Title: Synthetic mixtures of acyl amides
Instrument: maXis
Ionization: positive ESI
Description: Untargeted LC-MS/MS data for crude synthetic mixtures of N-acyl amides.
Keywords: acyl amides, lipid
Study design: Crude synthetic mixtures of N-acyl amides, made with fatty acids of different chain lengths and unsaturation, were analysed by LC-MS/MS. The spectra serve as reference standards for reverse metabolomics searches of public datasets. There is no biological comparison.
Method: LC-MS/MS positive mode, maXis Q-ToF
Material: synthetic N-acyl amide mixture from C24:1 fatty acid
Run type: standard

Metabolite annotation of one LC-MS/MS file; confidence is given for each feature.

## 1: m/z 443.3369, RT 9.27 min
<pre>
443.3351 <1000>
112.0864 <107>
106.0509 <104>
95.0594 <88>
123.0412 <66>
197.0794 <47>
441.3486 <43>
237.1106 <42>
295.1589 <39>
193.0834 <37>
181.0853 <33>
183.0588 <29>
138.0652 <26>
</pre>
Unassigned.

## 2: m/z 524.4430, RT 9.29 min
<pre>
159.0769 <1000> "C6H11N2O3+"
113.0711 <276> "C5H9N2O+"
349.3471 <165> "C24H45O+"
160.0800 <81>
507.4162 <74> "C30H55N2O4+ (NH3 lost)"
115.0867 <62> "C5H11N2O+"
114.0552 <55> "C5H8NO2+"
350.3512 <46>
</pre>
Ion formula C30H58N3O4+; adduct and structure open.

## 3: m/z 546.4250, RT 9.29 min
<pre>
546.4246 <1000> "C30H57N3NaO4+ (precursor)"
198.0850 <157> "C6H13N3NaO3+"
529.3971 <140> "C30H54N2NaO4+ (NH3 lost)"
152.0795 <100> "C5H11N3NaO+"
530.3989 <58>
153.0636 <39> "C5H10N2NaO2+"
137.0697 <23> "C5H10N2NaO+"
181.0601 <22> "C8H9N2O3+"
503.4205 <22> "C29H56N2NaO3+ (HNCO lost)"
138.0527 <20> "C5H9NNaO2+"
531.4026 <12>
199.0891 <12>
504.4247 <12>
155.0787 <11> "C5H12N2NaO2+"
485.4080 <11> "C29H54N2NaO2+ (CH3NO2 lost)"
123.0417 <11>
209.0772 <9>
543.3895 <8>
</pre>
C30H57N3NaO4+; most likely C30H57N3O4 as [M+Na]+. No structure assigned.

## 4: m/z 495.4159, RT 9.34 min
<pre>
130.0499 <1000> "C5H8NO3+"
147.0764 <339> "C5H11N2O3+"
129.0657 <208> "C5H9N2O2+"
84.0447 <165> "C4H6NO+"
131.0533 <67>
349.3474 <65> "C24H45O+"
101.0708 <52> "C4H9N2O+"
83.0607 <48> "C4H7N2+"
</pre>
C29H55N2O4+; most likely C29H54N2O4 as [M+H]+. No structure assigned. Likely class: Carboxylic acids and derivatives.

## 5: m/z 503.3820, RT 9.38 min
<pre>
503.3824 <1000>
155.0427 <460> "C4H8N2NaO3+"
501.3777 <336>
486.3543 <84> "C28H49NNaO4+ (NH3 lost)"
138.0162 <63> "C4H5NNaO3+"
156.0768 <51>
487.3563 <34>
156.0447 <33>
121.0646 <31> "C8H9O+"
</pre>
C28H52N2NaO4+; most likely C28H52N2O4 as [M+Na]+. No structure assigned. Likely class: Carboxylic acids and derivatives. This ion alone may not settle the call.

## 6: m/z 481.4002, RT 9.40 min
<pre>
133.0607 <1000> "C4H9N2O3+"
88.0393 <321> "C3H6NO2+"
87.0553 <309> "C3H7N2O+"
349.3478 <105> "C24H45O+"
116.0345 <102> "C4H6NO3+"
134.0640 <85>
97.1021 <66> "C7H13+"
95.0854 <65> "C7H11+"
331.3347 <53>
109.1009 <52> "C8H13+"
</pre>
C28H53N2O4+; most likely C28H52N2O4 as [M+H]+. No structure assigned. Likely class: Carboxylic acids and derivatives.

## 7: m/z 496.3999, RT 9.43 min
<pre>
130.0501 <1000> "C5H8NO3+"
148.0608 <953> "C5H10NO4+"
84.0447 <301> "C4H6NO+"
102.0547 <241> "C4H8NO2+"
131.0536 <113>
349.3466 <103> "C24H45O+"
147.0765 <76>
149.0638 <70>
129.0660 <48>
83.0846 <45>
144.0816 <44> "C10H10N+"
95.0849 <42> "C7H11+"
84.0814 <41> "C5H10N+"
109.0999 <40>
</pre>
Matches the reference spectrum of FA 24:1 amide of glutamic acid: C29H53NO5, ion [M+H]+. Double-bond position and branching are not determined.

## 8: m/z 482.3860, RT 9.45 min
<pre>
134.0444 <1000> "C4H8NO4+"
116.0343 <263> "C4H6NO3+"
88.0391 <159> "C3H6NO2+"
133.0624 <87>
95.0849 <77> "C7H11+"
349.3470 <71> "C24H45O+"
97.1019 <54> "C7H13+"
135.0476 <46>
181.0833 <40>
</pre>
FA 24:1 amide of aspartic acid, C28H51NO5, [M+H]+ (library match). Belongs to N-acyl amide.
